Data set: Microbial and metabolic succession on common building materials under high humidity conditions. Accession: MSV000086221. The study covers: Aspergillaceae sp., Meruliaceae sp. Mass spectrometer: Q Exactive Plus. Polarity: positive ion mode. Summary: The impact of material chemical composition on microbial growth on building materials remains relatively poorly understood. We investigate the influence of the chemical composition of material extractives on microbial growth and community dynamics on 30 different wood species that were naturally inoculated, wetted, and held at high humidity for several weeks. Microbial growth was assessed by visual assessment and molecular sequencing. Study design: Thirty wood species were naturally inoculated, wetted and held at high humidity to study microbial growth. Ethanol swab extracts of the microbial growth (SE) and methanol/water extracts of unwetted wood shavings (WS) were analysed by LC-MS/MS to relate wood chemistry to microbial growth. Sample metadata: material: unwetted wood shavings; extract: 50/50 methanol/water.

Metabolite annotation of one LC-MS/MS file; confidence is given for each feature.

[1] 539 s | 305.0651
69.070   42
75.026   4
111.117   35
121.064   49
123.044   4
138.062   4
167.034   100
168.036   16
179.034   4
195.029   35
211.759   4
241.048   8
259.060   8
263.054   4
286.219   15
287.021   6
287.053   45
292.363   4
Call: C15H13O7+; most likely C15H12O7 as [M+H]+. No structure assigned. Estimated probability 0.72.
Peaks:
  287.053 = C15H11O6+ (loss of H2O)
  263.054 = C13H11O6+ (loss of C2H2O)
  259.060 = C14H11O5+ (loss of CH2O2)
  241.048 = C14H9O4+ (loss of CH2O2 + H2O)
  195.029 = C9H7O5+ (loss of C6H6O2)
  167.034 = C8H7O4+ (loss of C7H6O3)
  121.064 = C8H9O+ (loss of C7H4O6)

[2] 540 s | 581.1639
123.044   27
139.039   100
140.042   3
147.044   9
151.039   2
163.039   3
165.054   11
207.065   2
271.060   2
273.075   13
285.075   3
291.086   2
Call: The ion is C30H29O12+. Estimated probability 0.99.
Peaks:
  273.075 = C15H13O5+
  165.054 = C9H9O3+
  147.044 = C9H7O2+
  139.039 = C7H7O3+
  123.044 = C7H7O2+

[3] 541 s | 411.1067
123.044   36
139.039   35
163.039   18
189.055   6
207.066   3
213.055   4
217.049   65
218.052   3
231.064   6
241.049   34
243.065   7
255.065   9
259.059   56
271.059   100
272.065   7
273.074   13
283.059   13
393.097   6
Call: The ion is C22H19O8+. Estimated probability 1.00.
Peaks:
  393.097 = C22H17O7+ (loss of H2O)
  283.059 = C16H11O5+ (loss of C6H8O3)
  273.074 = C15H13O5+ (loss of C7H6O3)
  271.059 = C15H11O5+ (loss of C7H8O3)
  259.059 = C14H11O5+ (loss of C8H8O3)
  255.065 = C15H11O4+ (loss of C7H8O4)
  243.065 = C14H11O4+ (loss of C8H8O4)
  241.049 = C14H9O4+ (loss of C8H10O4)
  231.064 = C13H11O4+ (loss of C9H8O4)
  217.049 = C12H9O4+ (loss of C10H10O4)
  189.055 = C11H9O3+
  163.039 = C9H7O3+
  139.039 = C7H7O3+
  123.044 = C7H7O2+

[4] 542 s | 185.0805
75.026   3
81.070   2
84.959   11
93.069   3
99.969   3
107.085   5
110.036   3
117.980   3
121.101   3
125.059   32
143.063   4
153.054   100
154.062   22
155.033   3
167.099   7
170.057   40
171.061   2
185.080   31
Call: Formula C9H12O4, ion [M+H]+. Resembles 3,4,5-Trimethoxyphenol (O(C)c1cc(O)cc(OC)c1OC) but not peak for peak; possibly an isomer.
Peaks:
  185.080 = precursor
  170.057 = C8H10O4+•
  155.033 = C7H7O4+ (loss of C2H6)
  154.062 = C8H10O3+•
  153.054 = C8H9O3+ (loss of CH4O)
  125.059 = C7H9O2+ (loss of C2H4O2)

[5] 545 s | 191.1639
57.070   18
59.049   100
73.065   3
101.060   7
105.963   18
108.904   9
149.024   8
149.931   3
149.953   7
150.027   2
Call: C10H23O3+; most likely C10H22O3 as [M+H]+. No structure assigned. Likely class: Organooxygen compounds. Estimated probability 0.92.
Peaks:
  101.060 = C5H9O2+ (loss of C5H14O)
  59.049 = C3H7O+ (loss of C7H16O2)
  57.070 = C4H9+ (loss of C6H14O3)
Ranked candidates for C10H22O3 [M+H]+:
  0.20 1-(1-butoxypropan-2-yloxy)propan-2-ol, CCCCOCC(C)OCC(C)O
  0.04 2-(2-butoxypropoxy)propan-1-ol, CCCCOC(C)COC(C)CO
  0.76 none of these

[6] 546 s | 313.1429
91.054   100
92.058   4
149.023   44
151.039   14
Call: Benzyl butyl phthalate, CCCCOC(=O)c1ccccc1C(=O)OCc1ccccc1 or a close isomer (C19H20O4, [M+H]+). Estimated probability 0.97.
Peaks:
  151.039 = C8H7O3+ (loss of C11H14O)
  149.023 = C8H5O3+ (loss of C11H16O)
  91.054 = C7H7+
Ranked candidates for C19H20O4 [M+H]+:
  0.42 Benzyl butyl phthalate, CCCCOC(=O)c1ccccc1C(=O)OCc1ccccc1
  0.58 none of these

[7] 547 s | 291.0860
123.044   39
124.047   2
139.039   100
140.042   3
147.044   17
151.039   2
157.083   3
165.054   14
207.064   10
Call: Level 2: epicatechin | C15H14O6 | [M+H]+ | Oc1cc(O)c2c(c1)OC(c1ccc(O)c(O)c1)C(O)C2 Alternative with the same formula: 3`,4,4`,5,7-Pentahydroxyflavan (Oc1cc(O)c2c(c1)OC(c1ccc(O)c(O)c1)CC2O).
Peaks:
  207.064 = C11H11O4+ (loss of C4H4O2)
  165.054 = C9H9O3+ (loss of C6H6O3)
  151.039 = C8H7O3+ (loss of C7H8O3)
  147.044 = C9H7O2+ (loss of C6H8O4)
  139.039 = C7H7O3+ (loss of C8H8O3)
  123.044 = C7H7O2+ (loss of C8H8O4)

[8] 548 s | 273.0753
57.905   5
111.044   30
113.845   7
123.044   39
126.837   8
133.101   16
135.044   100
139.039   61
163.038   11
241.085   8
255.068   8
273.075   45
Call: The ion is C15H13O5+. Estimated probability 1.00.
Peaks:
  273.075 = precursor
  163.038 = C9H7O3+ (loss of C6H6O2)
  139.039 = C7H7O3+ (loss of C8H6O2)
  135.044 = C8H7O2+ (loss of C7H6O3)
  123.044 = C7H7O2+ (loss of C8H6O3)
  111.044 = C6H7O2+ (loss of C9H6O3)

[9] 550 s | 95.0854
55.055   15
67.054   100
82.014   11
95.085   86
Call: The ion is C7H11+. Possibly formed in the source. Estimated probability 0.99.
Peaks:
  95.085 = precursor
  67.054 = C5H7+ (loss of C2H4)
  55.055 = C4H7+ (loss of C3H4)

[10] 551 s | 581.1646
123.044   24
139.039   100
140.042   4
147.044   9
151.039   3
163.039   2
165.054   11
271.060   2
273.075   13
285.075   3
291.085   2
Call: The ion is C30H29O12+. Estimated probability 0.99.
Peaks:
  273.075 = C15H13O5+
  165.054 = C9H9O3+
  147.044 = C9H7O2+
  139.039 = C7H7O3+
  123.044 = C7H7O2+

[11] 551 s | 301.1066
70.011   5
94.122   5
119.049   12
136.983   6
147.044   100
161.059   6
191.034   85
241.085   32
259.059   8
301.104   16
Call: Tentative composition C17H17O5+. Estimated probability 0.84.
Peaks:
  301.104 = precursor
  259.059 = C14H11O5+ (loss of C3H6)
  241.085 = C15H13O3+ (loss of C2H4O2)
  191.034 = C10H7O4+ (loss of C7H10O)
  161.059 = C10H9O2+ (loss of C7H8O3)
  147.044 = C9H7O2+ (loss of C8H10O3)
  119.049 = C8H7O+ (loss of C9H10O4)
Ranked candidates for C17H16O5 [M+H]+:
  0.14 methyl 4-(2-hydroxy-5-phenoxyphenyl)-4-oxobutanoate, COC(=O)CCC(=O)c1cc(Oc2ccccc2)ccc1O
  0.05 CCOc1ccccc1C=CC(=O)C1C(=O)C=C(C)OC1=O
  0.81 none of these

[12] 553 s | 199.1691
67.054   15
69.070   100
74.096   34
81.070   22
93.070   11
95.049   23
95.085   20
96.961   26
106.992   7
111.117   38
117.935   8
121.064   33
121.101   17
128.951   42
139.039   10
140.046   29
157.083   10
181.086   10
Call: The ion is C12H23O2+. Estimated probability 0.91.
Peaks:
  121.101 = C9H13+ (loss of C3H10O2)
  111.117 = C8H15+ (loss of C4H8O2)
  95.085 = C7H11+ (loss of C5H12O2)
  95.049 = C6H7O+ (loss of C6H16O)
  93.070 = C7H9+ (loss of C5H14O2)
  81.070 = C6H9+ (loss of C6H14O2)
  69.070 = C5H9+ (loss of C7H14O2)
  67.054 = C5H7+ (loss of C7H16O2)

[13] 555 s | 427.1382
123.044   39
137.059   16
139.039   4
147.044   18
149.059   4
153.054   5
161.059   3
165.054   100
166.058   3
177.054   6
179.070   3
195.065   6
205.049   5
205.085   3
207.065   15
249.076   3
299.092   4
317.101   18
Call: C23H23O8+; most likely C23H22O8 as [M+H]+. No structure assigned. Estimated probability 0.97.
Peaks:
  317.101 = C17H17O6+ (loss of C6H6O2)
  299.092 = C17H15O5+ (loss of C6H8O3)
  207.065 = C11H11O4+
  205.049 = C11H9O4+
  195.065 = C10H11O4+
  177.054 = C10H9O3+
  165.054 = C9H9O3+
  153.054 = C8H9O3+
  147.044 = C9H7O2+
  139.039 = C7H7O3+
  137.059 = C8H9O2+
  123.044 = C7H7O2+

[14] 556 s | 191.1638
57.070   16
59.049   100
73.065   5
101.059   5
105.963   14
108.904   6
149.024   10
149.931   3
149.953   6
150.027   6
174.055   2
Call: C10H23O3+; most likely C10H22O3 as [M+H]+. No structure assigned. Estimated probability 0.92.
Peaks:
  101.059 = C5H9O2+ (loss of C5H14O)
  73.065 = C4H9O+ (loss of C6H14O2)
  59.049 = C3H7O+ (loss of C7H16O2)
  57.070 = C4H9+ (loss of C6H14O3)
Ranked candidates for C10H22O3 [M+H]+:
  0.20 1-(1-butoxypropan-2-yloxy)propan-2-ol, CCCCOCC(C)OCC(C)O
  0.04 2-(2-butoxypropoxy)propan-1-ol, CCCCOC(C)COC(C)CO
  0.76 none of these

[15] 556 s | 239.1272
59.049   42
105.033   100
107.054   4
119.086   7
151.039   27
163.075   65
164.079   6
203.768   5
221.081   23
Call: C13H19O4+; most likely C13H18O4 as [M+H]+. No structure assigned. Estimated probability 0.96.
Peaks:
  163.075 = C10H11O2+ (loss of C3H8O2)
  151.039 = C8H7O3+ (loss of C5H12O)
  119.086 = C9H11+ (loss of C4H8O4)
  105.033 = C7H5O+ (loss of C6H14O3)
  59.049 = C3H7O+ (loss of C10H12O3)
Ranked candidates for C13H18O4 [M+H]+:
  0.14 2-[2-(2-methoxyethoxy)ethoxy]-1-phenylethanone, COCCOCCOCC(=O)c1ccccc1
  0.09 1-(2-hydroxypropoxy)propan-2-yl benzoate, CC(O)COCC(C)OC(=O)c1ccccc1
  0.77 none of these

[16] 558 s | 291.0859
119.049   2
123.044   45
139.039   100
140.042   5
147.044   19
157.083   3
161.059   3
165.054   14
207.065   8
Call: epicatechin, C15H14O6, [M+H]+, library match (level 2). SMILES Oc1cc(C2Oc3cc(O)cc(O)c3CC2O)ccc1O Could also be 3`,4,4`,5,7-Pentahydroxyflavan (Oc1cc(O)c2c(c1)OC(c1ccc(O)c(O)c1)CC2O).
Peaks:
  207.065 = C11H11O4+ (loss of C4H4O2)
  165.054 = C9H9O3+ (loss of C6H6O3)
  161.059 = C10H9O2+ (loss of C5H6O4)
  147.044 = C9H7O2+ (loss of C6H8O4)
  139.039 = C7H7O3+ (loss of C8H8O3)
  123.044 = C7H7O2+ (loss of C8H8O4)
  119.049 = C8H7O+ (loss of C7H8O5)

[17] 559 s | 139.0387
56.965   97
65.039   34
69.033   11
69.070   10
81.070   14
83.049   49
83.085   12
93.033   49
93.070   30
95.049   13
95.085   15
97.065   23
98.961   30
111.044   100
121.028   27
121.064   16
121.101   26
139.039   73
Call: The ion is C7H7O3+. Possibly formed in the source. Estimated probability 1.00.
Peaks:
  139.039 = precursor
  121.028 = C7H5O2+ (loss of H2O)
  111.044 = C6H7O2+ (loss of CO)
  95.049 = C6H7O+ (loss of CO2)
  93.033 = C6H5O+ (loss of CH2O2)
  83.049 = C5H7O+ (loss of C2O2)
  69.033 = C4H5O+ (loss of C3H2O2)
  65.039 = C5H5+ (loss of C2H2O3)

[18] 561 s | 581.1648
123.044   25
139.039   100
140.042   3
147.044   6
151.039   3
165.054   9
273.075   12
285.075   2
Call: The ion is C30H29O12+. Likely class: Flavonoids. Estimated probability 0.99.
Peaks:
  273.075 = C15H13O5+
  165.054 = C9H9O3+
  147.044 = C9H7O2+
  139.039 = C7H7O3+
  123.044 = C7H7O2+

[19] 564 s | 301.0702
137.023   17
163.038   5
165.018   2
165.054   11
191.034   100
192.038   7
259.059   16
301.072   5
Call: The ion is C16H13O6+. Estimated probability 1.00.
Peaks:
  301.072 = precursor
  259.059 = C14H11O5+ (loss of C2H2O)
  191.034 = C10H7O4+ (loss of C6H6O2)
  165.054 = C9H9O3+ (loss of C7H4O3)
  163.038 = C9H7O3+ (loss of C7H6O3)
  137.023 = C7H5O3+ (loss of C9H8O3)

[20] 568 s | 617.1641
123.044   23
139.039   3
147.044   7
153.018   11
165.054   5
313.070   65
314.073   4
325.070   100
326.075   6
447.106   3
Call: C33H29O12+; most likely C33H28O12 as [M+H]+. No structure assigned. Estimated probability 0.90.
Peaks:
  325.070 = C18H13O6+
  313.070 = C17H13O6+
  165.054 = C9H9O3+
  153.018 = C7H5O4+
  147.044 = C9H7O2+
  123.044 = C7H7O2+

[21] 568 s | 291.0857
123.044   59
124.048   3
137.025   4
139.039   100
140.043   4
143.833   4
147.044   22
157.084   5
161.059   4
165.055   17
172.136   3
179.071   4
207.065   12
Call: Putatively epicatechin (C15H14O6, [M+H]+): Oc1cc(O)c2c(c1)OC(c1ccc(O)c(O)c1)C(O)C2 The isomer 3`,4,4`,5,7-Pentahydroxyflavan (Oc1cc(O)c2c(c1)OC(c1ccc(O)c(O)c1)CC2O) fits about as well.
Peaks:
  207.065 = C11H11O4+ (loss of C4H4O2)
  179.071 = C10H11O3+ (loss of C5H4O3)
  165.055 = C9H9O3+ (loss of C6H6O3)
  161.059 = C10H9O2+ (loss of C5H6O4)
  147.044 = C9H7O2+ (loss of C6H8O4)
  139.039 = C7H7O3+ (loss of C8H8O3)
  123.044 = C7H7O2+ (loss of C8H8O4)

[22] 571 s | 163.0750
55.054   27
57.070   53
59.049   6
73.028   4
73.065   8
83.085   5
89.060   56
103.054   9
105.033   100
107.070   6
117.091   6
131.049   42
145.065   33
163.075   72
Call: The ion is C10H11O2+. Estimated probability 1.00.
Peaks:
  163.075 = precursor
  145.065 = C10H9O+ (loss of H2O)
  131.049 = C9H7O+ (loss of CH4O)
  105.033 = C7H5O+ (loss of C3H6O)
  103.054 = C8H7+ (loss of C2H4O2)
  73.028 = C3H5O2+ (loss of C7H6)
  59.049 = C3H7O+ (loss of C7H4O)
  55.054 = C4H7+ (loss of C6H4O2)

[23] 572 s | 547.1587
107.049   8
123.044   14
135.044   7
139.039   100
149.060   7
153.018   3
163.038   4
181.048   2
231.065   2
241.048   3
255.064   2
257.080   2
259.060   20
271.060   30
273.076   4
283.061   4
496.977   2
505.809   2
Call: The ion is C30H27O10+. Estimated probability 0.96.
Peaks:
  283.061 = C16H11O5+
  273.076 = C15H13O5+
  271.060 = C15H11O5+
  259.060 = C14H11O5+
  149.060 = C9H9O2+
  139.039 = C7H7O3+
  135.044 = C8H7O2+
  123.044 = C7H7O2+
  107.049 = C7H7O+

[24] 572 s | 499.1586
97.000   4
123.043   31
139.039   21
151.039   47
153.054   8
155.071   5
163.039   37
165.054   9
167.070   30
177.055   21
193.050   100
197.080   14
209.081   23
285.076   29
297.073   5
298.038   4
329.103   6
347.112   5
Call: C26H27O10+; most likely C26H26O10 as [M+H]+. No structure assigned. Estimated probability 0.94.
Peaks:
  347.112 = C18H19O7+ (loss of C8H8O3)
  285.076 = C16H13O5+
  209.081 = C11H13O4+
  197.080 = C10H13O4+
  193.050 = C10H9O4+
  177.055 = C10H9O3+
  167.070 = C9H11O3+
  165.054 = C9H9O3+
  163.039 = C9H7O3+
  155.071 = C8H11O3+
  153.054 = C8H9O3+
  151.039 = C8H7O3+
  139.039 = C7H7O3+
  123.043 = C7H7O2+
Ranked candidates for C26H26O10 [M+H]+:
  0.04 COc1cc(C2Oc3cc4c(c(O)c3CC2O)CC(O)C(c2ccc(O)c(O)c2)O4)cc(OC)c1O (in silico)
  0.04 Phylloflavan, O=C(CC(O)CCc1ccc(O)c(O)c1)OC1Cc2c(O)cc(O)cc2OC1c1ccc(O)c(O)c1
  0.03 COc1cc(C2Oc3cc(O)c4c(c3CC2O)OC(c2ccc(O)c(O)c2)C(O)C4)cc(OC)c1O (in silico)
  0.89 none of these

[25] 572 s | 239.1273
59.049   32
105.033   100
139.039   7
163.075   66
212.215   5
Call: C13H19O4+; most likely C13H18O4 as [M+H]+. No structure assigned. Estimated probability 0.99.
Peaks:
  163.075 = C10H11O2+ (loss of C3H8O2)
  139.039 = C7H7O3+ (loss of C6H12O)
  105.033 = C7H5O+ (loss of C6H14O3)
  59.049 = C3H7O+ (loss of C10H12O3)

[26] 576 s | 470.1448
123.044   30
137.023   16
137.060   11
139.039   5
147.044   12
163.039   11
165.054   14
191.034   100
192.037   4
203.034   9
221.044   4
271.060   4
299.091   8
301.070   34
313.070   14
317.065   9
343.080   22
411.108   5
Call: C24H24NO9+; most likely C24H20O9 as [M+NH4]+. No structure assigned. Estimated probability 0.97.
Peaks:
  411.108 = C22H19O8+ (loss of C2H5NO)
  343.080 = C18H15O7+ (loss of C6H9NO2)
  317.065 = C16H13O7+ (loss of C8H11NO2)
  313.070 = C17H13O6+ (loss of C7H11NO3)
  301.070 = C16H13O6+ (loss of C8H11NO3)
  299.091 = C17H15O5+ (loss of C7H9NO4)
  221.044 = C11H9O5+
  203.034 = C11H7O4+
  191.034 = C10H7O4+
  165.054 = C9H9O3+
  163.039 = C9H7O3+
  147.044 = C9H7O2+
  139.039 = C7H7O3+
  137.060 = C8H9O2+
  137.023 = C7H5O3+
  123.044 = C7H7O2+
Ranked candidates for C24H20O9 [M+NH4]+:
  0.45 Cinchonain-Ib, O=C1CC(c2ccc(O)c(O)c2)c2c(cc(O)c3c2OC(c2ccc(O)c(O)c2)C(O)C3)O1
  0.12 cinchonain Id, O=C1CC(c2ccc(O)c(O)c2)c2c(O)cc3c(c2O1)CC(O)C(c1ccc(O)c(O)c1)O3
  0.43 none of these

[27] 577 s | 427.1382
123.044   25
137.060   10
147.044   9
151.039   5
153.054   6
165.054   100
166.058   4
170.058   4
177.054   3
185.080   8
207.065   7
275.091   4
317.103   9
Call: The ion is C23H23O8+. Estimated probability 0.97.
Peaks:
  317.103 = C17H17O6+ (loss of C6H6O2)
  275.091 = C15H15O5+ (loss of C8H8O3)
  207.065 = C11H11O4+
  185.080 = C9H13O4+
  165.054 = C9H9O3+
  153.054 = C8H9O3+
  151.039 = C8H7O3+
  147.044 = C9H7O2+
  137.060 = C8H9O2+
  123.044 = C7H7O2+

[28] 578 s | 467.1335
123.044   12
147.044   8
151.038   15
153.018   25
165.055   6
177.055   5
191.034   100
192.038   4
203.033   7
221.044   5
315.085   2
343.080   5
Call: C25H23O9+; most likely C25H22O9 as [M+H]+. No structure assigned. Estimated probability 0.98.
Peaks:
  343.080 = C18H15O7+ (loss of C7H8O2)
  221.044 = C11H9O5+
  203.033 = C11H7O4+
  191.034 = C10H7O4+
  177.055 = C10H9O3+
  165.055 = C9H9O3+
  153.018 = C7H5O4+
  151.038 = C8H7O3+
  147.044 = C9H7O2+
  123.044 = C7H7O2+
Ranked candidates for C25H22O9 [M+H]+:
  0.11 COc1cc(C2CC(=O)Oc3cc(O)c4c(c32)OC(c2ccc(O)c(O)c2)C(O)C4)ccc1O
  0.89 none of these

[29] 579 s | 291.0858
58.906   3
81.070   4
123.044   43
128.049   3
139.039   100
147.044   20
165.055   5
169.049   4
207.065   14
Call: [M+H]+ of epicatechin (C15H14O6); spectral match. Oc1cc(O)c2c(c1)OC(c1ccc(O)c(O)c1)C(O)C2 The spectrum does not separate it from 3`,4,4`,5,7-Pentahydroxyflavan (Oc1cc(O)c2c(c1)OC(c1ccc(O)c(O)c1)CC2O).
Peaks:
  207.065 = C11H11O4+ (loss of C4H4O2)
  169.049 = C8H9O4+ (loss of C7H6O2)
  165.055 = C9H9O3+ (loss of C6H6O3)
  147.044 = C9H7O2+ (loss of C6H8O4)
  139.039 = C7H7O3+ (loss of C8H8O3)
  123.044 = C7H7O2+ (loss of C8H8O4)
